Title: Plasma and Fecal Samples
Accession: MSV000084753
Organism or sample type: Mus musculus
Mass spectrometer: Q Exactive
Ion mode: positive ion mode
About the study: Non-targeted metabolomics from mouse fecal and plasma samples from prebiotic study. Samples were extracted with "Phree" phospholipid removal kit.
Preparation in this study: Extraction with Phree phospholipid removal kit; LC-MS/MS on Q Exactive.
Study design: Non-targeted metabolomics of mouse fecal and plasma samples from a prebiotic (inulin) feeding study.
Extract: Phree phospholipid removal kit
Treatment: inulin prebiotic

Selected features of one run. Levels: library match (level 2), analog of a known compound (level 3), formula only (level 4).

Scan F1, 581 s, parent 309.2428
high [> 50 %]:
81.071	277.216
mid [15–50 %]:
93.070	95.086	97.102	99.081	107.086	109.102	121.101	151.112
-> Level 3: related to FA 18:3;O, with +CH2 (+14.0157 Da). Likely C19H32O3, observed as [M+H]+. Treat the relationship as a lead only.
Assigned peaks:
81.071 C6H9+
93.070 C7H9+
95.086 C7H11+
97.102 C7H13+
99.081 C6H11O+
107.086 C8H11+
109.102 C8H13+
121.101 C9H13+
151.112 C10H15O+
277.216 C18H29O2+ loss of CH4O

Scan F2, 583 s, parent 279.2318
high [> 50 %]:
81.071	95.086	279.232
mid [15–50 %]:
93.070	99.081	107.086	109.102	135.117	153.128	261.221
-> Composition C18H31O2+; not identified further. Likely class: Fatty Acyls. Confidence 1.00.
Assigned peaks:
81.071 C6H9+
93.070 C7H9+
95.086 C7H11+
99.081 C6H11O+
107.086 C8H11+
109.102 C8H13+
135.117 C10H15+
153.128 C10H17O+
261.221 C18H29O+ loss of H2O
279.232 precursor

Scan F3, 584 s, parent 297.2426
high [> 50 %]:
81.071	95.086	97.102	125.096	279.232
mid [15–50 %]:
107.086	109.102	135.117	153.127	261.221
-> Composition C18H33O3+; not identified further. Confidence 1.00.
Assigned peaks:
81.071 C6H9+
95.086 C7H11+
97.102 C7H13+
107.086 C8H11+
109.102 C8H13+
125.096 C8H13O+
135.117 C10H15+
153.127 C10H17O+
261.221 C18H29O+ loss of 2 H2O
279.232 C18H31O2+ loss of H2O

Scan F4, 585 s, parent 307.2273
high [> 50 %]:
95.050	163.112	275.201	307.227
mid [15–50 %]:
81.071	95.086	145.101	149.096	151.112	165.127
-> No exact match. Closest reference: FA 18:3;O2 ([M+H-H2O]+ 293.2111), shifted by +14.0157 (+CH2). That gives C19H31O3+. Probably one more CH2 (methylated form or homolog); the site is not known. The scaffold is a hypothesis.
Assigned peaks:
81.071 C6H9+
95.050 C6H7O+
95.086 C7H11+
145.101 C11H13+
149.096 C10H13O+
151.112 C10H15O+
163.112 C11H15O+
165.127 C11H17O+
275.201 C18H27O2+ loss of CH4O
307.227 precursor

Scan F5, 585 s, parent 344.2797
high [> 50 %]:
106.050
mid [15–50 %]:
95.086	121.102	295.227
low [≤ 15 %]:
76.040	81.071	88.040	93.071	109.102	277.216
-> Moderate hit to Ser-C16:0, CCCCCCCCCCCCCCCC(=O)NC(CO)C(=O)O; C19H37NO4 as [M+H]+. The formula is firmer than the structure. The spectrum does not place double bonds or branches.
Assigned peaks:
81.071 C6H9+
88.040 C3H6NO2+
93.071 C7H9+
95.086 C7H11+
106.050 C3H8NO3+
109.102 C8H13+
121.102 C9H13+
277.216 C18H29O2+ loss of CH9NO2
295.227 C18H31O3+ loss of CH7NO

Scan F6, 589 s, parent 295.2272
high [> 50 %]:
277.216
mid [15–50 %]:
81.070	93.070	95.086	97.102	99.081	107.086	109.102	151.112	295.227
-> Composition C18H31O3+; not identified further. Likely class: Fatty Acyls. Confidence 1.00.
Assigned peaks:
81.070 C6H9+
93.070 C7H9+
95.086 C7H11+
97.102 C7H13+
99.081 C6H11O+
107.086 C8H11+
109.102 C8H13+
151.112 C10H15O+
277.216 C18H29O2+ loss of H2O
295.227 precursor

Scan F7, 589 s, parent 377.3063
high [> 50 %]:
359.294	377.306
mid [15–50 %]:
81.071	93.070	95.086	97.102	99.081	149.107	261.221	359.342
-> Composition C24H41O3+; not identified further. Confidence 0.99.
Assigned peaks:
81.071 C6H9+
93.070 C7H9+
95.086 C7H11+
97.102 C7H13+
99.081 C6H11O+
261.221 C18H29O+
359.294 C24H39O2+ loss of H2O
377.306 precursor

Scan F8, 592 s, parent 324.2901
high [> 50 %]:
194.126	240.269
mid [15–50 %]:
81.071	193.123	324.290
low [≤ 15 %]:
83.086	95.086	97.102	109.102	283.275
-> Composition C20H38NO2+; not identified further. Confidence 0.96.
Assigned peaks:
81.071 C6H9+
83.086 C6H11+
95.086 C7H11+
97.102 C7H13+
109.102 C8H13+
240.269 C16H34N+ loss of C4H4O2
324.290 precursor

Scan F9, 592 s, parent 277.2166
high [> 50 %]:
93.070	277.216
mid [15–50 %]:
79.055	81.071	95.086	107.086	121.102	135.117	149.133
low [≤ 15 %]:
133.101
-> Composition C18H29O2+; not identified further. Confidence 1.00.
Assigned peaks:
79.055 C6H7+
81.071 C6H9+
93.070 C7H9+
95.086 C7H11+
107.086 C8H11+
121.102 C9H13+
133.101 C10H13+
135.117 C10H15+
149.133 C11H17+
277.216 precursor

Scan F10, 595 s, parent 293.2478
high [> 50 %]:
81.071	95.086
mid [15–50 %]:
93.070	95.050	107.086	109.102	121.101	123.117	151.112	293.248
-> C19H33O2+; most likely C19H32O2 as [M+H]+. No structure assigned. Likely class: Fatty Acyls. Confidence 0.93.
Assigned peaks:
81.071 C6H9+
93.070 C7H9+
95.050 C6H7O+
95.086 C7H11+
107.086 C8H11+
109.102 C8H13+
121.101 C9H13+
123.117 C9H15+
151.112 C10H15O+
293.248 precursor

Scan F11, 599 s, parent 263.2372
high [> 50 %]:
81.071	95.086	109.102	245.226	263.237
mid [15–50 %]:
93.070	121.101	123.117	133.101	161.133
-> Composition C18H31O+; not identified further. Likely class: Fatty Acyls. Confidence 1.00.
Assigned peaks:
81.071 C6H9+
93.070 C7H9+
95.086 C7H11+
109.102 C8H13+
121.101 C9H13+
123.117 C9H15+
133.101 C10H13+
161.133 C12H17+
245.226 C18H29+ loss of H2O
263.237 precursor

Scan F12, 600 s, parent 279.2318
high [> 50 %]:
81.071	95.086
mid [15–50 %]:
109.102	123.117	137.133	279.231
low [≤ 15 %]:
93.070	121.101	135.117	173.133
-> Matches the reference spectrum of FA 18:3: C18H30O2, ion [M+H]+. Class: fatty acid.
Assigned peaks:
81.071 C6H9+
93.070 C7H9+
95.086 C7H11+
109.102 C8H13+
121.101 C9H13+
123.117 C9H15+
135.117 C10H15+
137.133 C10H17+
279.231 precursor
